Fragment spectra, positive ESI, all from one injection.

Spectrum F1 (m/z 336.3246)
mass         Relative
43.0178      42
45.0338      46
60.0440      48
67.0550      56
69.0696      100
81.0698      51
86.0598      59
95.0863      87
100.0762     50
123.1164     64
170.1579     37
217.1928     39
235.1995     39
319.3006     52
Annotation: Ion formula C22H42NO+; adduct and structure open. Observed at 8061 s.
Fragment ions: 319.3006 = C22H39O+ (NH3 lost) | 123.1164 = C9H15+ | 100.0762 = C5H10NO+ | 95.0863 = C7H11+ | 86.0598 = C4H8NO+ | 81.0698 = C6H9+ | 69.0696 = C5H9+ | 67.0550 = C5H7+ | 60.0440 = C2H6NO+ | 45.0338 = C2H5O+ | 43.0178 = C2H3O+

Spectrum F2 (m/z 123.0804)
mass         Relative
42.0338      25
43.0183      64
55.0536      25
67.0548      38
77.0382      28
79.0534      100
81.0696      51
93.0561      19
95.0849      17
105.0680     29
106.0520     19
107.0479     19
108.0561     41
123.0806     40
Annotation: Ion formula C8H11O+; adduct and structure open. Observed at 7844 s.
Fragment ions: 123.0806 = C8H11O+ (precursor) | 108.0561 = C7H8O+• | 95.0849 = C7H11+ (CO lost) | 81.0696 = C6H9+ (C2H2O lost) | 79.0534 = C6H7+ (C2H4O lost) | 77.0382 = C6H5+ (C2H6O lost) | 67.0548 = C5H7+ (C3H4O lost) | 55.0536 = C4H7+ (C4H4O lost) | 43.0183 = C2H3O+ (C6H8 lost)

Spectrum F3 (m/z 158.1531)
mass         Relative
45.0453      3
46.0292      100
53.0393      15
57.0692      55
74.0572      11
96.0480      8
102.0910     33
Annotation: C9H20NO+; most likely C9H19NO as [M+H]+. No structure assigned. Class: Carboxylic acids and derivatives. Observed at 7853 s.
Fragment ions: 102.0910 = C5H12NO+ (C4H8 lost) | 57.0692 = C4H9+ (C5H11NO lost) | 53.0393 = C4H5+ (C5H15NO lost) | 46.0292 = CH4NO+ (C8H16 lost)

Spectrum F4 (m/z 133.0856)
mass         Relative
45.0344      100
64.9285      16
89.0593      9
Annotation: Ion formula C6H13O3+; adduct and structure open. Possibly formed in the source. Observed at 8904 s.
Fragment ions: 89.0593 = C4H9O2+ (C2H4O lost) | 45.0344 = C2H5O+ (C4H8O2 lost)

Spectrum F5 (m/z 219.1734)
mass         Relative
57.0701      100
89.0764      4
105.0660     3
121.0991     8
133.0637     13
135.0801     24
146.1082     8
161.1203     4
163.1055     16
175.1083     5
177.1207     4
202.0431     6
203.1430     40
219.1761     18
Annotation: C15H23O+; most likely C15H22O as [M+H]+. No structure assigned. Observed at 7842 s.
Fragment ions: 219.1761 = C15H23O+ (precursor) | 203.1430 = C14H19O+ (CH4 lost) | 135.0801 = C9H11O+ (C6H12 lost) | 133.0637 = C9H9O+ (C6H14 lost) | 57.0701 = C4H9+ (C11H14O lost)
Chance of each structure for C15H22O [M+H]+: 3,5-Di-tert-butylbenzaldehyde, CC(C)(C)c1cc(C=O)cc(C(C)(C)C)c1, p=0.23 | something else, p=0.77

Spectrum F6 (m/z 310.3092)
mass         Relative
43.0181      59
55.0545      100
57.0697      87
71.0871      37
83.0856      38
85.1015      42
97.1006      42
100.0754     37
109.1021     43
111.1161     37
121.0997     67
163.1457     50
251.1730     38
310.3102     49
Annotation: Ion formula C20H40NO+; adduct and structure open. Observed at 8016 s.
Fragment ions: 310.3102 = C20H40NO+ (precursor) | 111.1161 = C8H15+ (C12H25NO lost) | 100.0754 = C5H10NO+ | 97.1006 = C7H13+ | 85.1015 = C6H13+ | 83.0856 = C6H11+ | 57.0697 = C4H9+ | 55.0545 = C4H7+ | 43.0181 = C2H3O+

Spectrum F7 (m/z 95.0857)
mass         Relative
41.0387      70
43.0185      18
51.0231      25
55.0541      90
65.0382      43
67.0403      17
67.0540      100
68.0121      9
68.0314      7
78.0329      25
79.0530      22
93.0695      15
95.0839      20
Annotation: Ion formula C7H11+; adduct and structure open. Observed at 7993 s.
Fragment ions: 67.0540 = C5H7+ (C2H4 lost) | 65.0382 = C5H5+ (C2H6 lost) | 55.0541 = C4H7+ (C3H4 lost) | 51.0231 = C4H3+ (C3H8 lost) | 41.0387 = C3H5+ (C4H6 lost)

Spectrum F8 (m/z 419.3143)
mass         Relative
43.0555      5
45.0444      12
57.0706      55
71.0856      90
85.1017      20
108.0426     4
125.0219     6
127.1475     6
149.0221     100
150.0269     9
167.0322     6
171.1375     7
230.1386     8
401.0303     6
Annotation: Formula C26H42O4 ([M+H]+), rings plus double bonds: 6. No structure assigned. Observed at 7829 s.
Fragment ions: 171.1375 = C10H19O2+ | 149.0221 = C8H5O3+ | 127.1475 = C9H19+ | 85.1017 = C6H13+ | 71.0856 = C5H11+ | 57.0706 = C4H9+

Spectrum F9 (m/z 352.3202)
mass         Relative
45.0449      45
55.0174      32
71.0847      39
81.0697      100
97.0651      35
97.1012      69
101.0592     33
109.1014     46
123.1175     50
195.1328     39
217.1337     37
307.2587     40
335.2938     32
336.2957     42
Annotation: Ion formula C22H42NO2+; adduct and structure open. Observed at 7985 s.
Fragment ions: 335.2938 = C22H39O2+ (NH3 lost) | 123.1175 = C9H15+ | 109.1014 = C8H13+ | 101.0592 = C5H9O2+ | 97.1012 = C7H13+ | 97.0651 = C6H9O+ | 81.0697 = C6H9+ | 71.0847 = C5H11+ | 55.0174 = C3H3O+

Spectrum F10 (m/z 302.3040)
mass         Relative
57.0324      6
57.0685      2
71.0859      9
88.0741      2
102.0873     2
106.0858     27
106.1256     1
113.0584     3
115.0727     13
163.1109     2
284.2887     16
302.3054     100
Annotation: Ion formula C18H40NO2+; adduct and structure open. Observed at 8305 s.
Fragment ions: 302.3054 = C18H40NO2+ (precursor) | 106.0858 = C4H12NO2+ (C14H28 lost) | 71.0859 = C5H11+ | 57.0324 = C3H5O+
Chance of each structure: stearic acid, CCCCCCCCCCCCCCCCCC(=O)O as [M+NH4]+, p=0.30 | 2,2'-(Tetradecylimino)diethanol, CCCCCCCCCCCCCCN(CCO)CCO as [M+H]+, p=0.23 | something else, p=0.47

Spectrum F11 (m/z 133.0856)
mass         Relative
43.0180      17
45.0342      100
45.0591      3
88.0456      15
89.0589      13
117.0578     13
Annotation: Ion formula C6H13O3+; adduct and structure open. Observed at 8363 s.
Fragment ions: 89.0589 = C4H9O2+ (C2H4O lost) | 45.0342 = C2H5O+ (C4H8O2 lost) | 43.0180 = C2H3O+ (C4H10O2 lost)
Chance of each structure for C6H12O3 [M+H]+: 9-Crown-3, C1COCCOCCO1, p=0.22 | Paraldehyde, CC1OC(C)OC(C)O1, p=0.17 | something else, p=0.61

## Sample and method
Species: Homo sapiens
Instrument: 6545 Q-TOF LC/MS
Study: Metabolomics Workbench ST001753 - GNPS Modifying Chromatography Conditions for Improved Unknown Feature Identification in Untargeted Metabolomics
